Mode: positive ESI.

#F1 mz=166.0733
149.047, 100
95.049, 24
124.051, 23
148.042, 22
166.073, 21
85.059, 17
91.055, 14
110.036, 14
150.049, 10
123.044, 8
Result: Likely formula C6H7N5O ([M+H]+, ion C6H8N5O+). tR 21 s.
Candidates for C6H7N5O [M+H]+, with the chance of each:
  7-MeG, Cn1cnc2nc(N)nc(O)c21 8%
  Cn1c(=O)[nH]c2[nH]cnc2c1=N 7%
  1-Methylguanine, Cn1c(N)nc2nc[nH]c2c1=O 4%
  other 81%
Fragment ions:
  m/z 110.036 C4H4N3O+ (C2H4N2 lost)
  m/z 124.051 C5H6N3O+ (CH2N2 lost)
  m/z 149.047 C6H5N4O+ (NH3 lost)
  m/z 166.073 C6H8N5O+ precursor

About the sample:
Organism or sample type: Homo sapiens
Instrument: maXis
Preparation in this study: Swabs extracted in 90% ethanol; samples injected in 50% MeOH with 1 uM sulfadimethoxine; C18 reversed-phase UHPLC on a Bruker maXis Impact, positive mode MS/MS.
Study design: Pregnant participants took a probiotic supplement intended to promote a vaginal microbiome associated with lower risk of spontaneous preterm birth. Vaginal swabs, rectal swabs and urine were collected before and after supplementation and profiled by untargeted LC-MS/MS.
Run details: clinical group: pregnant; treatment: before probiotic supplement; material: urine; method: C18 RP-UHPLC, positive, Bruker maXis Impact
Title: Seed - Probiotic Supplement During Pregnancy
